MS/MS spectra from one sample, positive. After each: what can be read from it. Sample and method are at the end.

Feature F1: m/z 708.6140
57.0704 70 C4H9+
67.0546 48 C5H7+
71.0859 62 C5H11+
81.0701 82 C6H9+
83.0857 30 C6H11+
85.1014 35 C6H13+
95.0856 100 C7H11+
109.1013 48 C8H13+
184.0735 97 C9H12O4+•
411.3473 82 C25H47O4+
Call: Level 4: C43H82NO6+. Retention 6.4 min.

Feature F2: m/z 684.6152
57.0705 95 C4H9+
67.0547 35 C5H7+
69.0703 32 C5H9+
71.0859 70 C5H11+
81.0701 61 C6H9+
85.1013 40 C6H13+
95.0857 100 C7H11+
109.1013 42 C8H13+
411.3481 47 C25H47O4+
439.3778 44 C27H51O4+
Call: Ion formula C41H82NO6+; adduct and structure open. Confidence 1.00. Retention 5.3 min.

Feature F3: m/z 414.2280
95.0493 3
107.0856 4 C8H11+
111.0441 4
119.0857 100 C9H11+
120.0890 8
133.0649 20 C9H9O+
135.0806 13 C9H11O+
202.1228 3
238.1437 5 C13H20NO3+ (C11H12O2 lost)
263.1288 3
Call: Ion formula C24H32NO5+; adduct and structure open. Confidence 0.98. Retention 5.1 min.

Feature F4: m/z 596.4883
57.0705 56 C4H9+
67.0547 50 C5H7+
71.0859 50 C5H11+
81.0701 59 C6H9+
95.0856 65 C7H11+
135.1171 49 C10H15+
230.1179 100 C14H16NO2+
276.1235 41
299.2220 84 C17H31O4+
409.3319 40 C25H45O4+ (C10H21NO2 lost)
Call: Ion formula C35H66NO6+; adduct and structure open. Confidence 0.98. Retention 6.8 min.

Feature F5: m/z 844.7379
57.0704 35 C4H9+
67.0547 67 C5H7+
69.0703 36 C5H9+
71.0859 25 C5H11+
81.0702 97 C6H9+
83.0858 28 C6H11+
93.0700 33 C7H9+
95.0857 100 C7H11+
109.1014 46 C8H13+
184.0735 47 C9H12O4+•
Call: The ion is best explained as C53H98NO6+. Retention 6.7 min.

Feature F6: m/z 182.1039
55.0423 17
67.0295 15 C3H3N2+ (C4H9N3O lost)
72.0812 60 C4H10N+ (C3H2N4O lost)
83.0242 42 C3H3N2O+ (C4H9N3 lost)
99.0554 28 C4H7N2O+ (C3H5N3 lost)
100.0506 100 C3H6N3O+ (C4H6N2 lost)
101.0347 14
113.9638 15
123.0792 14 C6H9N3+•
140.0820 17 C6H10N3O+ (CH2N2 lost)
Call: C7H12N5O+; most likely C7H11N5O as [M+H]+. No structure assigned. Confidence 0.81. Retention 7.9 min.

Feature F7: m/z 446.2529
107.0856 13 C8H11+
119.0857 99 C9H11+
120.0890 10
133.0650 100 C9H9O+
133.1014 38 C10H13+
135.0807 30 C9H11O+
149.0962 10 C10H13O+
151.0755 11 C9H11O2+
197.0811 10 C10H13O4+
281.1386 15 C15H21O5+ (C10H15NO lost)
Call: C25H36NO6+; most likely C25H32O6 as [M+NH4]+. No structure assigned. Confidence 0.93. Retention 4.8 min.
Candidates for C25H32O6 [M+NH4]+, with the chance of each: Cc1ccc(C2OC3COC(c4ccc(C(C)C)cc4)OC3C(C(O)CO)O2)cc1C, p=18%; Cc1ccc(C2OCC3OC(c4ccc(C(C)C)cc4)OC(C(O)CO)C3O2)cc1C, p=10%; Cc1ccc(C2OC(C(O)CO)C3OC(c4ccc(C)c(C)c4)OC(C)C3O2)cc1C, p=5%; something else, p=67%

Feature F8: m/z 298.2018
74.0968 99 C4H12N+
109.1012 17 C8H13+ (C8H15NO4 lost)
136.1121 23 C9H14N+ (C7H14O4 lost)
137.0963 17 C9H13O+ (C7H15NO3 lost)
165.0912 26 C10H13O2+ (C6H15NO2 lost)
182.1180 40 C10H16NO2+ (C6H12O2 lost)
183.1016 15 C10H15O3+ (C6H13NO lost)
238.1806 34 C14H24NO2+ (C2H4O2 lost)
256.1912 100 C14H26NO3+ (C2H2O lost)
298.2011 32 C16H28NO4+ (precursor)
Call: Ion formula C16H28NO4+; adduct and structure open. Confidence 0.99. Retention 4.0 min.

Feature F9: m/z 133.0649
79.0546 9 C6H7+ (C3H2O lost)
89.0021 21
90.0009 4
98.0074 10
103.0544 4 C8H7+ (CH2O lost)
105.0700 48 C8H9+ (CO lost)
106.0733 4
117.9596 8
123.0806 31
133.0650 100 C9H9O+ (precursor)
Call: Ion formula C9H9O+; adduct and structure open. Confidence 1.00. Retention 5.2 min.

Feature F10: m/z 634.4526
57.0704 16 C4H9+
71.0859 37 C5H11+
85.1015 18 C6H13+
87.0442 23 C4H7O2+
89.0599 100 C4H9O2+
121.0650 23 C8H9O+
133.0861 50 C6H13O3+
147.0805 14 C10H11O+
247.2059 23 C17H27O+
291.2324 19 C19H31O2+
Call: Ion formula C33H64NO10+; adduct and structure open. Confidence 1.00. Retention 5.5 min.

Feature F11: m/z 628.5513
57.0704 90 C4H9+
71.0859 91 C5H11+
81.0701 67 C6H9+
85.1014 55 C6H13+
95.0857 100 C7H11+
251.0918 61
269.1023 44
383.3161 60 C23H43O4+
411.3474 100 C25H47O4+
439.3786 76 C27H51O4+ (C10H23NO2 lost)
Call: Ion formula C37H74NO6+; adduct and structure open. Likely class: Glycerolipids. Confidence 1.00. Retention 6.8 min.

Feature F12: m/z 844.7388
57.0704 43 C4H9+
67.0547 65 C5H7+
69.0703 35 C5H9+
71.0859 29 C5H11+
81.0702 90 C6H9+
83.0858 24 C6H11+
93.0701 27 C7H9+
95.0857 100 C7H11+
109.1014 51 C8H13+
121.1014 25 C9H13+
Call: [M+NH4]+ of TG 50:4, C53H94O6 (rule-based lipid annotation). Retention 8.1 min.

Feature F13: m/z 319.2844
57.0705 22 C4H9+
71.0860 21 C5H11+
89.0599 100
91.8912 20
95.0857 13 C7H11+
109.1014 13 C8H13+
133.0862 17
149.1327 13 C11H17+ (C7H22O4 lost)
151.0967 47 C6H15O4+ (C12H24 lost)
184.8892 22
Call: C18H39O4+; most likely C18H38O4 as [M+H]+. No structure assigned. Confidence 0.92. Retention 5.8 min.
Candidates for C18H38O4 [M+H]+, with the chance of each: Triethylene Glycol Monododecyl Ether, CCCCCCCCCCCCOCCOCCOCCO, p=30%; something else, p=70%

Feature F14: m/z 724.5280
57.0705 51 C4H9+
67.0547 63 C5H7+
69.0703 35 C5H9+
71.0859 38 C5H11+
79.0545 43 C6H7+
81.0702 89 C6H9+
93.0700 43 C7H9+
95.0856 100 C7H11+
109.1014 40 C8H13+
361.2741 50 C23H37O3+
Call: Ion formula C41H75NO7P+; adduct and structure open. Likely class: Glycerophospholipids. Confidence 1.00. Retention 6.5 min.

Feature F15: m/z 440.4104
57.0704 13 C4H9+
62.0605 35 C2H8NO+
85.0650 16 C5H9O+
102.0915 38 C5H12NO+
283.2634 83 C18H35O2+ (C9H19NO lost)
284.2668 15
300.2901 16 C18H38NO2+ (C9H16O lost)
340.3214 100 C21H42NO2+ (C6H12O lost)
341.3248 23
440.4102 80 C27H54NO3+ (precursor)
Call: C27H54NO3+; most likely C27H53NO3 as [M+H]+. No structure assigned. Likely class: Fatty Acyls. Confidence 0.95. Retention 5.4 min.
Candidates for C27H53NO3 [M+H]+, with the chance of each: CCCCCCCCCCCCCCCC(=O)OCCN1C(C)(C)CC(O)CC1(C)C (in silico), p=20%; something else, p=80%

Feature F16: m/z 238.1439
59.0497 51 C3H7O+ (C10H13NO2 lost)
72.0811 15 C4H10N+ (C9H10O3 lost)
90.9768 26
105.0337 100 C7H5O+ (C6H15NO2 lost)
123.0806 22 C8H11O+ (C5H9NO2 lost)
149.0599 47 C9H9O2+ (C4H11NO lost)
163.0756 56 C10H11O2+ (C3H9NO lost)
178.1229 85 C11H16NO+ (C2H4O2 lost)
192.9111 14
238.1442 72 C13H20NO3+ (precursor)
Call: Ion formula C13H20NO3+; adduct and structure open. Confidence 0.92. Retention 3.9 min.

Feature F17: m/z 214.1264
57.0704 32 C4H9+ (C7H11NOS lost)
71.0860 19 C5H11+ (C6H9NOS lost)
81.0701 14 C6H9+ (C5H11NOS lost)
88.0759 14 C4H10NO+ (C7H10S lost)
100.1122 18 C6H14N+ (C5H6OS lost)
102.0010 100 C3H4NOS+ (C8H16 lost)
109.1015 14 C8H13+ (C3H7NOS lost)
128.9510 18
149.9617 14
214.1261 55 C11H20NOS+ (precursor)
Call: C11H20NOS+; most likely C11H19NOS as [M+H]+. No structure assigned. Confidence 0.92. Retention 4.4 min.
Candidates for C11H19NOS [M+H]+, with the chance of each: Octhilinone, CCCCCCCCn1sccc1=O, p=25%; CCCCCCCCOC(=S)CC#N (in silico), p=14%; S-octyl 2-cyanoethanethioate, CCCCCCCCSC(=O)CC#N, p=3%; something else, p=58%

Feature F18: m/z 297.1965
57.0704 17 C4H9+
69.0702 22 C5H9+
95.0856 25 C7H11+
107.0492 18 C7H7O+ (C12H18N2 lost)
109.1014 25 C8H13+ (C11H12N2O lost)
148.0758 72 C9H10NO+ (C10H15N lost)
176.1076 36 C11H14NO+ (C8H11N lost)
239.2371 24
253.1338 19 C16H17N2O+ (C3H8 lost)
297.1962 100 C19H25N2O+ (precursor)
Call: C19H25N2O+; most likely C19H24N2O as [M+H]+. No structure assigned. Likely class: Benzene and substituted derivatives. Confidence 0.95. Retention 4.7 min.
Candidates for C19H24N2O [M+H]+, with the chance of each: [4-(diethylamino)phenyl]-[4-(ethylamino)phenyl]methanone, CCNc1ccc(C(=O)c2ccc(N(CC)CC)cc2)cc1, p=35%; [4-(diethylamino)phenyl]-[4-(dimethylamino)phenyl]methanone, CCN(CC)c1ccc(C(=O)c2ccc(N(C)C)cc2)cc1, p=4%; something else, p=61%

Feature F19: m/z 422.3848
57.0704 36 C4H9+
71.0859 34 C5H11+
85.1014 17 C6H13+
89.0599 100
133.0861 56
195.1229 20 C8H19O5+
239.1492 32
250.1439 17
340.3217 28 C21H42NO2+ (C2H10O3 lost)
377.3261 13 C21H45O5+ (C2H7N lost)
Call: Ion formula C23H52NO5+; adduct and structure open. Likely class: Organooxygen compounds. Confidence 0.96. Retention 5.9 min.

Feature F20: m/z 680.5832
57.0705 80 C4H9+
67.0547 48 C5H7+
71.0859 66 C5H11+
81.0702 99 C6H9+
85.1014 39 C6H13+
95.0856 100 C7H11+
109.1014 33 C8H13+
155.1432 40 C10H19O+
306.1341 48
383.3162 91 C23H43O4+
Call: Ion formula C41H78NO6+; adduct and structure open. Confidence 0.97. Retention 7.3 min.

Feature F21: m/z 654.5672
57.0704 100 C4H9+
71.0859 95 C5H11+
81.0701 75 C6H9+
83.0858 37 C6H11+
85.1014 43 C6H13+
95.0857 89 C7H11+
109.1012 38 C8H13+
355.2848 74 C21H39O4+
383.3160 46 C23H43O4+
465.3943 47 C29H53O4+ (C10H23NO2 lost)
Call: Ion formula C39H76NO6+; adduct and structure open. Confidence 0.97. Retention 7.2 min.

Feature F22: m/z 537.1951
86.0966 15 C5H12N+
95.8927 8
104.1070 83 C5H14NO+
215.0889 7
221.0188 78
280.0924 100 C8H20NNaO6P+
281.0953 12
299.0618 12
333.3828 8
428.2000 8
Call: Ion formula C16H40N2NaO12P2+; adduct and structure open. Likely class: Glycerophospholipids. Confidence 0.97. Retention 0.4 min.

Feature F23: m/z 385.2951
57.0705 16 C4H9+
69.0340 22 C4H5O+
71.0860 16 C5H11+
81.0702 6 C6H9+
83.0858 6 C6H11+
95.0856 10 C7H11+
109.1013 7 C8H13+
115.0392 100 C5H7O3+
161.0444 15 C6H9O5+
339.3457 6
Call: C22H41O5+; most likely C22H40O5 as [M+H]+. No structure assigned. Confidence 0.92. Retention 6.9 min.

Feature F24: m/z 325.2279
168.1021 2
176.1072 67 C11H14NO+ (C10H15N lost)
177.1106 9
186.2218 5
196.0970 4
214.1077 2
281.1652 16 C18H21N2O+ (C3H8 lost)
282.1686 3
296.1886 7
325.2278 100 C21H29N2O+ (precursor)
Call: Ion formula C21H29N2O+; adduct and structure open. Likely class: Benzene and substituted derivatives. Confidence 0.92. Retention 5.3 min.

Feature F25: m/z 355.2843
57.0705 100 C4H9+
67.0547 17 C5H7+
71.0860 43 C5H11+
81.0702 27 C6H9+
91.8921 21
95.0856 27 C7H11+
109.1013 22 C8H13+
127.1121 30 C8H15O+
155.1434 18 C10H19O+
355.2851 40 C21H39O4+ (precursor)
Call: Ion formula C21H39O4+; adduct and structure open. Likely class: Glycerolipids. May be an in-source fragment. Confidence 1.00. Retention 7.6 min.

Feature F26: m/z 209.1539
67.0547 46 C5H7+ (C8H14O2 lost)
79.0545 24 C6H7+ (C7H14O2 lost)
81.0701 100 C6H9+ (C7H12O2 lost)
93.0701 36 C7H9+ (C6H12O2 lost)
95.0857 84 C7H11+ (C6H10O2 lost)
107.0857 45 C8H11+ (C5H10O2 lost)
131.0858 31 C10H11+ (C3H10O2 lost)
168.0770 25
173.1327 63 C13H17+ (2 H2O lost)
209.1539 43 C13H21O2+ (precursor)
Call: Ion formula C13H21O2+; adduct and structure open. Confidence 1.00. Retention 6.7 min.

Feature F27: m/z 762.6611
57.0704 64 C4H9+
67.0546 69 C5H7+
69.0702 33 C5H9+
71.0859 40 C5H11+
81.0702 80 C6H9+
83.0858 32 C6H11+
95.0857 100 C7H11+
109.1013 53 C8H13+
135.1171 39 C10H15+
465.3936 34 C29H53O4+
Call: C47H88NO6+; most likely C47H84O6 as [M+NH4]+. No structure assigned. Confidence 0.95. Retention 7.7 min.

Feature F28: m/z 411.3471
57.0704 97 C4H9+
67.0547 31 C5H7+
71.0859 73 C5H11+
81.0702 68 C6H9+
85.1014 53 C6H13+
91.8910 27
95.0857 100 C7H11+
109.1015 47 C8H13+
155.1432 41 C10H19O+
411.3471 52 C25H47O4+ (precursor)
Call: Ion formula C25H47O4+; adduct and structure open. Likely class: Glycerolipids. May be an in-source fragment. Confidence 1.00. Retention 7.7 min.

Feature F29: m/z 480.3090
57.0704 18 C4H9+
62.0605 24 C2H8NO+
81.0702 18 C6H9+
86.0966 24 C5H12N+
89.0599 23 C4H9O2+
104.1071 100 C5H14NO+
184.0737 21 C5H15NO4P+
339.2899 91 C21H39O3+ (C2H8NO4P lost)
340.2933 19
341.3052 46 C21H41O3+ (C2H6NO4P lost)
Call: Ion formula C23H47NO7P+; adduct and structure open. Confidence 1.00. Retention 5.0 min.

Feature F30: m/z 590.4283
57.0705 18 C4H9+
71.0859 32 C5H11+
85.1014 20 C6H13+
87.0443 13 C4H7O2+
89.0598 100
104.1070 23
121.0651 20 C8H9O+
133.0861 52
165.0915 14 C10H13O2+
291.2323 16 C19H31O2+
Call: Ion formula C31H60NO9+; adduct and structure open. Likely class: Phenol ethers. Confidence 1.00. Retention 5.6 min.

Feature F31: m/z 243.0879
60.0813 2
169.0862 2
172.0871 15 C10H10N3+ (C2HNO2 lost)
173.0905 2
198.0664 2 C11H8N3O+ (CH3NO lost)
200.0819 3 C11H10N3O+ (HNCO lost)
216.0771 14 C11H10N3O2+ (HCN lost)
217.0809 1
227.0851 1
243.0880 100 C12H11N4O2+ (precursor)
Call: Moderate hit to lumichrome, Cc1cc2nc3[nH]c(=O)[nH]c(=O)c3nc2cc1C; C12H10N4O2 as [M+H]+. The formula is firmer than the structure. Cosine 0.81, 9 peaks. Retention 0.8 min.

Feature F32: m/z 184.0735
57.0704 2
60.0813 12 C3H10N+ protonated trimethylamine
72.0811 34 C4H10N+ (CH5O4P lost)
73.0844 2
86.0966 56 C5H12N+ (H3PO4 lost)
87.0999 3
98.9843 2 H4O4P+ (C5H11N lost)
125.0000 37 C2H6O4P+ (C3H9N lost)
156.1385 2
184.0734 100 C5H15NO4P+ (precursor)
Call: Neutral formula C5H14NO4P ([M+H]+); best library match Phosphocholine, SMILES OP(=O)([O-])OCC[N+](C)(C)C. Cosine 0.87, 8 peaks. Retention 0.3 min.

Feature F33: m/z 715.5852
57.0704 61 C4H9+
67.0546 54 C5H7+
69.0703 36 C5H9+
71.0859 42 C5H11+
81.0701 88 C6H9+
83.0858 42 C6H11+
85.1014 30 C6H13+
95.0856 100 C7H11+
109.1014 40 C8H13+
184.0734 28 C9H12O4+•
Call: C43H80NaO6+; most likely C43H80O6 as [M+Na]+. No structure assigned. Confidence 0.96. Retention 6.3 min.

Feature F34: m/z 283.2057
55.0548 28 C4H7+
83.0858 41 C6H11+
171.0806 18 C12H11O+ (C8H16 lost)
185.0964 5 C13H13O+ (C7H14 lost)
213.1276 100 C15H17O+ (C5H10 lost)
214.1310 16
227.1431 9 C16H19O+ (C4H8 lost)
233.9009 6
241.1590 15 C17H21O+ (C3H6 lost)
283.2059 26 C20H27O+ (precursor)
Call: Ion formula C20H27O+; adduct and structure open. Confidence 1.00. Retention 6.0 min.
Candidates for C20H26O [M+H]+, with the chance of each: CC(C)=CCCc1c(C)ccc2cc(C(C)C)c(O)cc12, p=8%; 5,5,9-trimethyl-3-propan-2-yl-7,8-dihydro-6H-anthracen-2-ol, Cc1c2c(cc3cc(C(C)C)c(O)cc13)C(C)(C)CCC2, p=7%; something else, p=85%

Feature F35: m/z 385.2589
81.0701 7 C6H9+
109.0649 90 C7H9O+
110.0683 7
137.0599 11 C8H9O2+
153.0548 17 C8H9O3+
171.0654 6 C8H11O4+
181.0497 100 C9H9O4+
182.0531 11
199.0602 10 C9H11O5+ (C12H26O lost)
255.1230 9 C13H19O5+ (C8H18O lost)
Call: C21H37O6+; most likely C21H36O6 as [M+H]+. No structure assigned. Confidence 0.97. Retention 6.3 min.
Candidates for C21H36O6 [M+H]+, with the chance of each: tributyl cyclohexane-1,2,3-tricarboxylate, CCCCOC(=O)C1CCCC(C(=O)OCCCC)C1C(=O)OCCCC, p=22%; tributyl cyclohexane-1,2,4-tricarboxylate, CCCCOC(=O)C1CCC(C(=O)OCCCC)C(C(=O)OCCCC)C1, p=15%; tris(2-methylpropyl) cyclohexane-1,2,3-tricarboxylate, CC(C)COC(=O)C1CCCC(C(=O)OCC(C)C)C1C(=O)OCC(C)C, p=9%; tributyl cyclohexane-1,3,5-tricarboxylate, CCCCOC(=O)C1CC(C(=O)OCCCC)CC(C(=O)OCCCC)C1, p=6%; tris(2-methylpropyl) cyclohexane-1,2,4-tricarboxylate, CC(C)COC(=O)C1CCC(C(=O)OCC(C)C)C(C(=O)OCC(C)C)C1, p=6%; something else, p=42%

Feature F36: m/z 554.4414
81.0701 22 C6H9+
89.0597 12
102.0914 41 C5H12NO+
115.0390 11 C5H7O3+
123.1170 49 C9H15+
283.2635 60 C18H35O2+
284.2671 11
340.3214 100 C21H42NO2+
341.3246 22
554.4406 11 C32H60NO6+ (precursor)
Call: Ion formula C32H60NO6+; adduct and structure open. Confidence 0.96. Retention 5.9 min.

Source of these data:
Source: Mus musculus
MS platform: Q Exactive
Sample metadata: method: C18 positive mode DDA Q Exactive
Study: Maternal Infant Mouse Antibiotics
